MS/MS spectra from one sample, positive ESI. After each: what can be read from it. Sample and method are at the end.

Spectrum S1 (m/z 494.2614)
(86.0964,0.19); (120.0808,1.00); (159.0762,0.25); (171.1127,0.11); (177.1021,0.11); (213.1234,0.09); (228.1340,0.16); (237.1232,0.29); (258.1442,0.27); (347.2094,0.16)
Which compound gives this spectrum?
Likely formula C23H35N5O7 ([M+H]+, ion C23H36N5O7+). Likely class: Polypeptides. Observed at 212 s.
Fragment ions: 86.0964 C5H12N+; 120.0808 C8H10N+; 159.0762 C6H11N2O3+; 171.1127 C8H15N2O2+; 177.1021 C10H13N2O+; 213.1234 C10H17N2O3+; 228.1340 C10H18N3O3+; 237.1232 C12H17N2O3+; 258.1442 C11H20N3O4+

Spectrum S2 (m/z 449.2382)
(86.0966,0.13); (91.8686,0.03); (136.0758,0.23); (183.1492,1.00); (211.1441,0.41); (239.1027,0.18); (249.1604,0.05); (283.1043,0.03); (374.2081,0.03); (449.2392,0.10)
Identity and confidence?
Likely formula C22H32N4O6 ([M+H]+, ion C22H33N4O6+). Likely class: Polypeptides. Observed at 183 s.
Fragment ions: 86.0966 C5H12N+; 136.0758 C8H10NO+; 183.1492 C10H19N2O+; 211.1441 C11H19N2O2+; 239.1027 C11H15N2O4+; 249.1604 C14H21N2O2+; 449.2392 C22H33N4O6+ (precursor)
Structure candidates for C22H32N4O6 [M+H]+, most likely first: CC(C)CC(NC(=O)C1CCCN1)C(=O)NC(Cc1ccc(O)cc1)C(=O)NCC(=O)O (in silico) 0.09; CCC(C)C(NC(=O)C1CCCN1)C(=O)NC(Cc1ccc(O)cc1)C(=O)NCC(=O)O (in silico) 0.06; none of these 0.85

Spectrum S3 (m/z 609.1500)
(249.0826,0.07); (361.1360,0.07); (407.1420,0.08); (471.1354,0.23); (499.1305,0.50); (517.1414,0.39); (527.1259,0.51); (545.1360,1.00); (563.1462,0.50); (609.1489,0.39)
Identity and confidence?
Ion C23H23F2N8O10+; neutral C23H22F2N8O10, RDBE 16; structure open. Observed at 190 s.
Fragment ions: 517.1414 C20H21N8O9+ (loss of C3H2F2O); 527.1259 C21H19N8O9+ (loss of C2H4F2O); 563.1462 C22H21F2N8O8+ (loss of CH2O2); 609.1489 C23H23F2N8O10+ (precursor)

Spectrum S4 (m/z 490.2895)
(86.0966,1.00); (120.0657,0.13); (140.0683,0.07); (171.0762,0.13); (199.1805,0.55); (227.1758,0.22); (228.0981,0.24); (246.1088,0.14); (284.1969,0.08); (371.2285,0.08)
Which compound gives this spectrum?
Likely formula C21H39N5O8 ([M+H]+, ion C21H40N5O8+). Likely class: Polypeptides. Observed at 169 s.
Fragment ions: 86.0966 C5H12N+; 120.0657 C4H10NO3+; 171.0762 C7H11N2O3+; 199.1805 C11H23N2O+; 227.1758 C12H23N2O2+; 228.0981 C9H14N3O4+; 246.1088 C9H16N3O5+; 284.1969 C14H26N3O3+; 371.2285 C17H31N4O5+ (loss of C4H9NO3)

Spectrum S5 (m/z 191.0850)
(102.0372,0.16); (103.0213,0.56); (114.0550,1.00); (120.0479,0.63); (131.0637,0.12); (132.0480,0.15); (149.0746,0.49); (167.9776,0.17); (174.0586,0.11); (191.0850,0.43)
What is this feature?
Likely formula C7H14N2O2S ([M+H]+, ion C7H15N2O2S+). Likely class: Carboxylic acids and derivatives. Observed at 176 s.
Fragment ions: 102.0372 C4H8NS+ (loss of C3H7NO2); 103.0213 C4H7OS+ (loss of C3H8N2O); 114.0550 C5H8NO2+ (loss of C2H7NS); 120.0479 C4H10NOS+ (loss of C3H5NO); 131.0637 C5H11N2S+ (loss of C2H4O2); 132.0480 C5H10NOS+ (loss of C2H5NO); 149.0746 C5H13N2OS+ (loss of C2H2O); 174.0586 C7H12NO2S+ (loss of NH3); 191.0850 C7H15N2O2S+ (precursor)
Structure candidates for C7H14N2O2S [M+H]+, most likely first: S-[2-(3-aminopropanoylamino)ethyl] ethanethioate, CC(=O)SCCNC(=O)CCN 0.31; CC(=O)NCCC(=O)SCCN (in silico) 0.04; none of these 0.65

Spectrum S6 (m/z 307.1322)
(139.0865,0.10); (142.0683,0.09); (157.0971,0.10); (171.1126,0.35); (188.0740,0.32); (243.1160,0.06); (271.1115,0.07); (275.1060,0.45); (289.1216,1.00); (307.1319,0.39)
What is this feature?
Likely formula C12H22N2O5S ([M+H]+, ion C12H23N2O5S+). Likely class: Carboxylic acids and derivatives. Observed at 65 s.
Fragment ions: 139.0865 C7H11N2O+ (loss of C5H12O4S); 142.0683 C7H12NS+ (loss of C5H11NO5); 157.0971 C7H13N2O2+ (loss of C5H10O3S); 171.1126 C8H15N2O2+ (loss of C4H8O3S); 188.0740 C8H14NO2S+ (loss of C4H9NO3); 243.1160 C11H19N2O2S+ (loss of CH2O2 + H2O); 271.1115 C12H19N2O3S+ (loss of 2 H2O); 275.1060 C11H19N2O4S+ (loss of CH4O); 289.1216 C12H21N2O4S+ (loss of H2O); 307.1319 C12H23N2O5S+ (precursor)

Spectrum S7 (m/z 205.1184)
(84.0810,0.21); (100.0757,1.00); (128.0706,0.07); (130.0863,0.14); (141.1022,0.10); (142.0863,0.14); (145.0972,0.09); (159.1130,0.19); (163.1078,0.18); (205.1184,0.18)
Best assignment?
Likely formula C8H16N2O4 ([M+H]+, ion C8H17N2O4+). Likely class: Carboxylic acids and derivatives. Observed at 30 s.
Fragment ions: 84.0810 C5H10N+ (loss of C3H7NO4); 100.0757 C5H10NO+ (loss of C3H7NO3); 128.0706 C6H10NO2+ (loss of C2H7NO2); 130.0863 C6H12NO2+ (loss of C2H5NO2); 141.1022 C7H13N2O+ (loss of CH2O2 + H2O); 142.0863 C7H12NO2+ (loss of CH5NO2); 145.0972 C6H13N2O2+ (loss of C2H4O2); 159.1130 C7H15N2O2+ (loss of CH2O2); 163.1078 C6H15N2O3+ (loss of C2H2O); 205.1184 C8H17N2O4+ (precursor)
Structure candidates for C8H16N2O4 [M+H]+, most likely first: N(6)-acetyl-N(6)-hydroxy-lysine, CC(=O)N(O)CCCCC(N)C(=O)O 0.34; none of these 0.66

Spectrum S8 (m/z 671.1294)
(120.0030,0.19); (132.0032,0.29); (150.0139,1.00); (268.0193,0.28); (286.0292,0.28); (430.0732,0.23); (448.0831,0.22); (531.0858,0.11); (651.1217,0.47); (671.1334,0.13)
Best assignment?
Unknown. Observed at 194 s.

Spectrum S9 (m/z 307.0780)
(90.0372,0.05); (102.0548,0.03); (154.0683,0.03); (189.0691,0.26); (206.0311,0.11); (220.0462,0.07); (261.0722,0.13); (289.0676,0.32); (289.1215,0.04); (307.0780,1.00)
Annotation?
Likely formula C11H18N2O4S2 ([M+H]+, ion C11H19N2O4S2+). Likely class: Carboxylic acids and derivatives. Observed at 82 s.
Fragment ions: 90.0372 C3H8NS+; 102.0548 C4H8NO2+; 154.0683 C8H12NS+ (loss of C3H7NO4S); 189.0691 C7H13N2O2S+ (loss of C4H6O2S); 206.0311 C7H12NO2S2+ (loss of C4H7NO2); 220.0462 C8H14NO2S2+ (loss of C3H5NO2); 261.0722 C10H17N2O2S2+ (loss of CH2O2); 289.0676 C11H17N2O3S2+ (loss of H2O); 307.0780 C11H19N2O4S2+ (precursor)

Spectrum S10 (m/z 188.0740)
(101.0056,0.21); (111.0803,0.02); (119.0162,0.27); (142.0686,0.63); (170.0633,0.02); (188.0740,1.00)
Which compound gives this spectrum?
Composition C8H14NO2S+; not identified further. Observed at 113 s.
Fragment ions: 101.0056 C4H5OS+ (loss of C4H9NO); 119.0162 C4H7O2S+ (loss of C4H7N); 142.0686 C7H12NS+ (loss of CH2O2); 188.0740 C8H14NO2S+ (precursor)
Structure candidates for C8H13NO2S [M+H]+, most likely first: 4-methyl-2-propan-2-yl-5H-1,3-thiazole-4-carboxylic acid, CC(C)C1=NC(C)(C(=O)O)CS1 0.21; CCCC1=NC(C)(C(=O)O)CS1 (in silico) 0.06; none of these 0.73

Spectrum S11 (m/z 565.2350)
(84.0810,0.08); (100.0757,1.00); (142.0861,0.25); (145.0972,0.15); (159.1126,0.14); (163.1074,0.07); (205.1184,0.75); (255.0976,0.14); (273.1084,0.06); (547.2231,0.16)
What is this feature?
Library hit: Aerobactin; C22H36N4O13; [M+H]+; CC(=O)N(O)CCCCC(NC(=O)CC(O)(CC(=O)NC(CCCCN(O)C(C)=O)C(=O)O)C(=O)O)C(=O)O. A positional isomer or stereoisomer could give the same spectrum. (Organic acids and derivatives / Carboxylic acids and derivatives). Observed at 176 s.
Fragment ions: 84.0810 C5H10N+; 100.0757 C5H10NO+; 142.0861 C7H12NO2+; 145.0972 C6H13N2O2+; 159.1126 C7H15N2O2+; 163.1074 C6H15N2O3+; 205.1184 C8H17N2O4+ from *NC(CCCCN(O)C(C)=O)C(=O)O; 255.0976 C11H15N2O5+; 273.1084 C11H17N2O6+; 547.2231 C22H35N4O12+ (loss of H2O)

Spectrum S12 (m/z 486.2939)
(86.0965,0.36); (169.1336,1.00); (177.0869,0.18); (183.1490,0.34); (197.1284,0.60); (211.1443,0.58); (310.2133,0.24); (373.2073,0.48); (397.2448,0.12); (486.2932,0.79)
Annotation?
Likely formula C22H39N5O7 ([M+H]+, ion C22H40N5O7+). Likely class: Polypeptides. Observed at 182 s.
Fragment ions: 86.0965 C5H12N+; 169.1336 C9H17N2O+; 177.0869 C6H13N2O4+; 183.1490 C10H19N2O+; 197.1284 C10H17N2O2+; 211.1443 C11H19N2O2+; 310.2133 C16H28N3O3+ (loss of C6H12N2O4); 373.2073 C16H29N4O6+ (loss of C6H11NO); 397.2448 C19H33N4O5+ (loss of C3H7NO2); 486.2932 C22H40N5O7+ (precursor)

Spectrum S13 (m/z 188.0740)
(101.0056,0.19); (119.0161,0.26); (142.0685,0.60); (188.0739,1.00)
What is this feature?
Composition C8H14NO2S+; not identified further. Observed at 123 s.
Fragment ions: 101.0056 C4H5OS+ (loss of C4H9NO); 119.0161 C4H7O2S+ (loss of C4H7N); 142.0685 C7H12NS+ (loss of CH2O2); 188.0739 C8H14NO2S+ (precursor)
Structure candidates for C8H13NO2S [M+H]+, most likely first: 4-methyl-2-propan-2-yl-5H-1,3-thiazole-4-carboxylic acid, CC(C)C1=NC(C)(C(=O)O)CS1 0.21; CCCC1=NC(C)(C(=O)O)CS1 (in silico) 0.06; none of these 0.73

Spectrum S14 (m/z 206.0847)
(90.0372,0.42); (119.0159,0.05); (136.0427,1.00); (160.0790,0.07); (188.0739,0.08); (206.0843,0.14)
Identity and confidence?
Likely formula C8H15NO3S ([M+H]+, ion C8H16NO3S+). Likely class: Carboxylic acids and derivatives. Observed at 99 s.
Fragment ions: 90.0372 C3H8NS+ (loss of C5H8O3); 119.0159 C4H7O2S+ (loss of C4H9NO); 136.0427 C4H10NO2S+ (loss of C4H6O); 160.0790 C7H14NOS+ (loss of CH2O2); 188.0739 C8H14NO2S+ (loss of H2O); 206.0843 C8H16NO3S+ (precursor)
Structure candidates for C8H15NO3S [M+H]+, most likely first: 2-(butanoylamino)-4-sulfanylbutanoic acid, CCCC(=O)NC(CCS)C(=O)O 0.43; 2-(2-methylpropanoylamino)-4-sulfanylbutanoic acid, CC(C)C(=O)NC(CCS)C(=O)O 0.36; none of these 0.21

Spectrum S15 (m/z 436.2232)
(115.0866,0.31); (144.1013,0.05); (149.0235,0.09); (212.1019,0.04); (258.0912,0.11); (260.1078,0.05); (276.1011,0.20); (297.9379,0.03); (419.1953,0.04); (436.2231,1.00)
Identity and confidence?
C25H30N3O4+ fits the precursor and fragments; [M+H]+ of C25H29N3O4. Structure not assigned. Observed at 35 s.
Fragment ions: 115.0866 C5H11N2O+; 144.1013 C7H14NO2+; 149.0235 C8H5O3+; 258.0912 C18H12NO+ (loss of C7H18N2O3); 260.1078 C18H14NO+ (loss of C7H16N2O3); 276.1011 C18H14NO2+ (loss of C7H16N2O2); 419.1953 C25H27N2O4+ (loss of NH3); 436.2231 C25H30N3O4+ (precursor)

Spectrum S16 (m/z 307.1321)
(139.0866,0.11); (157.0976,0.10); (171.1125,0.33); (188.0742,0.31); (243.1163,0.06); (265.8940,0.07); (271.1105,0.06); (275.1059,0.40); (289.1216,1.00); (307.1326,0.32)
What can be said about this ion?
Likely formula C12H22N2O5S ([M+H]+, ion C12H23N2O5S+). Likely class: Carboxylic acids and derivatives. Observed at 55 s.
Fragment ions: 139.0866 C7H11N2O+ (loss of C5H12O4S); 157.0976 C7H13N2O2+ (loss of C5H10O3S); 171.1125 C8H15N2O2+ (loss of C4H8O3S); 188.0742 C8H14NO2S+ (loss of C4H9NO3); 243.1163 C11H19N2O2S+ (loss of CH2O2 + H2O); 271.1105 C12H19N2O3S+ (loss of 2 H2O); 275.1059 C11H19N2O4S+ (loss of CH4O); 289.1216 C12H21N2O4S+ (loss of H2O); 307.1326 C12H23N2O5S+ (precursor)

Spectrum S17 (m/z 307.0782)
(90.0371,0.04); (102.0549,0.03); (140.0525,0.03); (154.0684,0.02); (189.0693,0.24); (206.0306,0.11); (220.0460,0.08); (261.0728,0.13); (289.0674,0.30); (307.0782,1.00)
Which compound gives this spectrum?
Likely formula C11H18N2O4S2 ([M+H]+, ion C11H19N2O4S2+). Likely class: Carboxylic acids and derivatives. Observed at 92 s.
Fragment ions: 90.0371 C3H8NS+; 102.0549 C4H8NO2+; 140.0525 C7H10NS+ (loss of C4H9NO4S); 154.0684 C8H12NS+ (loss of C3H7NO4S); 189.0693 C7H13N2O2S+ (loss of C4H6O2S); 206.0306 C7H12NO2S2+ (loss of C4H7NO2); 220.0460 C8H14NO2S2+ (loss of C3H5NO2); 261.0728 C10H17N2O2S2+ (loss of CH2O2); 289.0674 C11H17N2O3S2+ (loss of H2O); 307.0782 C11H19N2O4S2+ (precursor)

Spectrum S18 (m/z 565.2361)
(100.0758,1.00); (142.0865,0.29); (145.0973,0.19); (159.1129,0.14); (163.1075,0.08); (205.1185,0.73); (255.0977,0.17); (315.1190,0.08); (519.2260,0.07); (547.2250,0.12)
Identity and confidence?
Level 2: Aerobactin | C22H36N4O13 | [M+H]+ | C(CCCCN(O)C(C)=O)(NC(=O)CC(O)(CC(=O)NC(CCCCN(O)C(C)=O)C(=O)O)C(=O)O)C(=O)O. (Carboxylic acids and derivatives). Observed at 181 s.
Fragment ions: 100.0758 C5H10NO+; 142.0865 C7H12NO2+; 145.0973 C6H13N2O2+; 159.1129 C7H15N2O2+; 163.1075 C6H15N2O3+; 205.1185 C8H17N2O4+ from *NC(CCCCN(O)C(C)=O)C(=O)O; 255.0977 C11H15N2O5+; 315.1190 C13H19N2O7+; 547.2250 C22H35N4O12+ (loss of H2O)

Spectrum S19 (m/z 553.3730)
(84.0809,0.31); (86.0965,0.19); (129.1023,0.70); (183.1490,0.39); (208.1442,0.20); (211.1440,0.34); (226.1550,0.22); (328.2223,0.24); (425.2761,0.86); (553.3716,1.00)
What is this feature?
Likely formula C27H48N6O6 ([M+H]+, ion C27H49N6O6+). Likely class: Polypeptides. Observed at 184 s.
Fragment ions: 84.0809 C5H10N+; 86.0965 C5H12N+; 129.1023 C6H13N2O+; 183.1490 C10H19N2O+; 208.1442 C11H18N3O+; 211.1440 C11H19N2O2+; 226.1550 C11H20N3O2+; 328.2223 C16H30N3O4+; 425.2761 C21H37N4O5+ (loss of C6H12N2O); 553.3716 C27H49N6O6+ (precursor)
Structure candidates for C27H48N6O6 [M+H]+, most likely first: CC(C)CC(NC(=O)C1CCCN1C(=O)C1CCCN1C(=O)C(N)CCCCN)C(=O)NC(C(=O)O)C(C)C (in silico) 0.10; CCC(C)C(NC(=O)C1CCCN1C(=O)C1CCCN1C(=O)C(N)CCCCN)C(=O)NC(C(=O)O)C(C)C (in silico) 0.04; none of these 0.86

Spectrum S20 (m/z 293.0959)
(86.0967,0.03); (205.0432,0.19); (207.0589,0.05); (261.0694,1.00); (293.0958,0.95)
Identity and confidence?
Ion formula probably C14H17N2O3S+. Observed at 179 s.
Fragment ions: 205.0432 C10H9N2OS+ (loss of C4H8O2); 207.0589 C10H11N2OS+ (loss of C4H6O2); 261.0694 C13H13N2O2S+ (loss of CH4O); 293.0958 C14H17N2O3S+ (precursor)
Structure candidates for C14H16N2O3S [M+H]+, most likely first: COC(=O)C(C)Sc1nccn1-c1cccc(OC)c1 0.25; COC(=O)C(C)Sc1nccn1-c1ccc(OC)cc1 0.04; none of these 0.71

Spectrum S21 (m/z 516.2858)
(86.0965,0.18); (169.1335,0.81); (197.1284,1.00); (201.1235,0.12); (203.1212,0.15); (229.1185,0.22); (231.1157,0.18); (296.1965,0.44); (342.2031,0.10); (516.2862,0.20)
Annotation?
Likely formula C23H41N5O6S ([M+H]+, ion C23H42N5O6S+). Likely class: Carboxylic acids and derivatives. Observed at 202 s.
Fragment ions: 86.0965 C5H12N+; 169.1335 C9H17N2O+; 197.1284 C10H17N2O2+; 201.1235 C9H17N2O3+; 203.1212 C9H19N2OS+; 229.1185 C10H17N2O4+; 231.1157 C10H19N2O2S+; 296.1965 C15H26N3O3+; 342.2031 C16H28N3O5+ (loss of C7H14N2OS); 516.2862 C23H42N5O6S+ (precursor)

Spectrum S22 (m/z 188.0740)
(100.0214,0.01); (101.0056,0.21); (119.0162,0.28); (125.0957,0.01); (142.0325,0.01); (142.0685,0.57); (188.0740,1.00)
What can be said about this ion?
Composition C8H14NO2S+; not identified further. Observed at 128 s.
Fragment ions: 101.0056 C4H5OS+ (loss of C4H9NO); 119.0162 C4H7O2S+ (loss of C4H7N); 142.0685 C7H12NS+ (loss of CH2O2); 188.0740 C8H14NO2S+ (precursor)
Structure candidates for C8H13NO2S [M+H]+, most likely first: 4-methyl-2-propan-2-yl-5H-1,3-thiazole-4-carboxylic acid, CC(C)C1=NC(C)(C(=O)O)CS1 0.21; CCCC1=NC(C)(C(=O)O)CS1 (in silico) 0.06; none of these 0.73

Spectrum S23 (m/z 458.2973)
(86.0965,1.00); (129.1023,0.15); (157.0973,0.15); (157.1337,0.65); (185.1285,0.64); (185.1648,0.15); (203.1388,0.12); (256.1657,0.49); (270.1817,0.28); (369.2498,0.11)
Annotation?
Likely formula C21H39N5O6 ([M+H]+, ion C21H40N5O6+). Likely class: Polypeptides. Observed at 213 s.
Fragment ions: 86.0965 C5H12N+; 129.1023 C6H13N2O+; 157.0973 C7H13N2O2+; 157.1337 C8H17N2O+; 185.1285 C9H17N2O2+; 185.1648 C10H21N2O+; 203.1388 C9H19N2O3+; 256.1657 C12H22N3O3+; 270.1817 C13H24N3O3+ (loss of C8H16N2O3); 369.2498 C18H33N4O4+ (loss of C3H7NO2)

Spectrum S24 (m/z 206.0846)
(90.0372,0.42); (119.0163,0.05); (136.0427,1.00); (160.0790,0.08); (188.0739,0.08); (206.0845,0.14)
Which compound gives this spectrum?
Likely formula C8H15NO3S ([M+H]+, ion C8H16NO3S+). Likely class: Carboxylic acids and derivatives. Observed at 109 s.
Fragment ions: 90.0372 C3H8NS+ (loss of C5H8O3); 119.0163 C4H7O2S+ (loss of C4H9NO); 136.0427 C4H10NO2S+ (loss of C4H6O); 160.0790 C7H14NOS+ (loss of CH2O2); 188.0739 C8H14NO2S+ (loss of H2O); 206.0845 C8H16NO3S+ (precursor)
Structure candidates for C8H15NO3S [M+H]+, most likely first: 2-(butanoylamino)-4-sulfanylbutanoic acid, CCCC(=O)NC(CCS)C(=O)O 0.43; 2-(2-methylpropanoylamino)-4-sulfanylbutanoic acid, CC(C)C(=O)NC(CCS)C(=O)O 0.36; none of these 0.21

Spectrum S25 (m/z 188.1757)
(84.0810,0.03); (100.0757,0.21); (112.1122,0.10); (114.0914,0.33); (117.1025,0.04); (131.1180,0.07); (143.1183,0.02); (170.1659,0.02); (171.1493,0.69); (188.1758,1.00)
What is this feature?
Putatively N8-Acetylspermidine (C9H21N3O, [M+H]+): CC(O)=NCCCCNCCCN. Compound class: Organic acids and derivatives > Carboximidic acids and derivatives. Observed at 25 s.
Fragment ions: 100.0757 C5H10NO+ from *CCCN=C(C)O; 112.1122 C7H14N+ (loss of C2H8N2O); 114.0914 C6H12NO+ from *CCCCN=C(C)O; 117.1025 C5H13N2O+ (loss of C4H9N); 131.1180 C6H15N2O+ from *NCCCCN=C(C)O; 143.1183 C7H15N2O+ (loss of C2H7N); 170.1659 C9H20N3+ (loss of H2O); 171.1493 C9H19N2O+ (loss of NH3); 188.1758 C9H22N3O+ (precursor)

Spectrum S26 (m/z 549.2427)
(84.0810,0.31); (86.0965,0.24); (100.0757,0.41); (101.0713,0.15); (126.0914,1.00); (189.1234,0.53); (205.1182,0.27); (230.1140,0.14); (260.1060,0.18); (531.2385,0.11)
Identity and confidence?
Likely formula C22H36N4O12 ([M+H]+, ion C22H37N4O12+). Likely class: Carboxylic acids and derivatives. Observed at 178 s.
Fragment ions: 84.0810 C5H10N+; 86.0965 C5H12N+; 100.0757 C5H10NO+; 101.0713 C4H9N2O+; 126.0914 C7H12NO+; 189.1234 C8H17N2O3+; 205.1182 C8H17N2O4+; 230.1140 C9H16N3O4+; 260.1060 C16H12N4+•

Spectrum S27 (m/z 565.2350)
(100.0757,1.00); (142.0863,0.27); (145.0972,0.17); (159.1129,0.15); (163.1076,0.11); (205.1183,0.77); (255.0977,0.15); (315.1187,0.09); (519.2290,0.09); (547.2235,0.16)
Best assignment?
Aerobactin, C22H36N4O13, [M+H]+, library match (level 2). SMILES C(=O)(O)C(CCCCN(O)C(C)=O)NC(=O)CC(O)(CC(=O)NC(CCCCN(O)C(C)=O)C(=O)O)C(=O)O. Compound class: Organic acids and derivatives > Carboxylic acids and derivatives. Observed at 192 s.
Fragment ions: 100.0757 C5H10NO+; 142.0863 C7H12NO2+; 145.0972 C6H13N2O2+; 159.1129 C7H15N2O2+; 163.1076 C6H15N2O3+; 205.1183 C8H17N2O4+ from *NC(CCCCN(O)C(C)=O)C(=O)O; 255.0977 C11H15N2O5+; 315.1187 C13H19N2O7+; 519.2290 C21H35N4O11+ (loss of CH2O2); 547.2235 C22H35N4O12+ (loss of H2O)

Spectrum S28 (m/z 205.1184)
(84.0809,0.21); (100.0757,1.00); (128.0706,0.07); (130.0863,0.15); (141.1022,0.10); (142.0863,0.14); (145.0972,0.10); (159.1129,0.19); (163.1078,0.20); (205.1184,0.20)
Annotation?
Likely formula C8H16N2O4 ([M+H]+, ion C8H17N2O4+). Likely class: Carboxylic acids and derivatives. Observed at 25 s.
Fragment ions: 84.0809 C5H10N+ (loss of C3H7NO4); 100.0757 C5H10NO+ (loss of C3H7NO3); 128.0706 C6H10NO2+ (loss of C2H7NO2); 130.0863 C6H12NO2+ (loss of C2H5NO2); 141.1022 C7H13N2O+ (loss of CH2O2 + H2O); 142.0863 C7H12NO2+ (loss of CH5NO2); 145.0972 C6H13N2O2+ (loss of C2H4O2); 159.1129 C7H15N2O2+ (loss of CH2O2); 163.1078 C6H15N2O3+ (loss of C2H2O); 205.1184 C8H17N2O4+ (precursor)
Structure candidates for C8H16N2O4 [M+H]+, most likely first: N(6)-acetyl-N(6)-hydroxy-lysine, CC(=O)N(O)CCCCC(N)C(=O)O 0.34; none of these 0.66

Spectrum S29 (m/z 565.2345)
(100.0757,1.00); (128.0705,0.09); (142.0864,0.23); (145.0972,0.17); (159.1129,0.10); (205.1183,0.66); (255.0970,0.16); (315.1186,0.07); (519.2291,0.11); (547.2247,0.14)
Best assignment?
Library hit: Aerobactin; C22H36N4O13; [M+H]+; CC(=O)N(O)CCCCC(NC(=O)CC(O)(CC(=O)NC(CCCCN(O)C(C)=O)C(=O)O)C(=O)O)C(=O)O. Class: Organic acids and derivatives > Carboxylic acids and derivatives. Observed at 197 s.
Fragment ions: 100.0757 C5H10NO+; 128.0705 C6H10NO2+; 142.0864 C7H12NO2+; 145.0972 C6H13N2O2+; 159.1129 C7H15N2O2+; 205.1183 C8H17N2O4+ from *NC(CCCCN(O)C(C)=O)C(=O)O; 255.0970 C11H15N2O5+; 315.1186 C13H19N2O7+; 519.2291 C21H35N4O11+ (loss of CH2O2); 547.2247 C22H35N4O12+ (loss of H2O)

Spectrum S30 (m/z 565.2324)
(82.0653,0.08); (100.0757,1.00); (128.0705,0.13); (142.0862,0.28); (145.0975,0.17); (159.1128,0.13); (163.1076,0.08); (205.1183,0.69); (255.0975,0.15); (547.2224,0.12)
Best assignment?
Best structure, with high confidence: Aerobactin, CC(=O)N(O)CCCCC(NC(=O)CC(O)(CC(=O)NC(CCCCN(O)C(C)=O)C(=O)O)C(=O)O)C(=O)O (C22H36N4O13, [M+H]+). Likely class: Carboxylic acids and derivatives. Observed at 201 s.
Fragment ions: 82.0653 C5H8N+; 100.0757 C5H10NO+; 128.0705 C6H10NO2+; 142.0862 C7H12NO2+; 145.0975 C6H13N2O2+; 159.1128 C7H15N2O2+; 163.1076 C6H15N2O3+; 205.1183 C8H17N2O4+ from *NC(CCCCN(O)C(C)=O)C(=O)O; 255.0975 C11H15N2O5+
Structure candidates for C22H36N4O13 [M+H]+, most likely first: Aerobactin, CC(=O)N(O)CCCCC(NC(=O)CC(O)(CC(=O)NC(CCCCN(O)C(C)=O)C(=O)O)C(=O)O)C(=O)O 1.00; none of these 0.00

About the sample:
Organism: Escherichia coli
Mass spectrometer: Q Exactive
Preparation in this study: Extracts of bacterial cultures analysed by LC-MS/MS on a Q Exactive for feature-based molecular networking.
Strain: Nissle
Dataset: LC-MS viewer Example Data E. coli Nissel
Keywords: LC-MS viewer, Feature-based Molecular Networking, Metabolomics, Test Data, KO Mutant, E. coli Nissel
Repository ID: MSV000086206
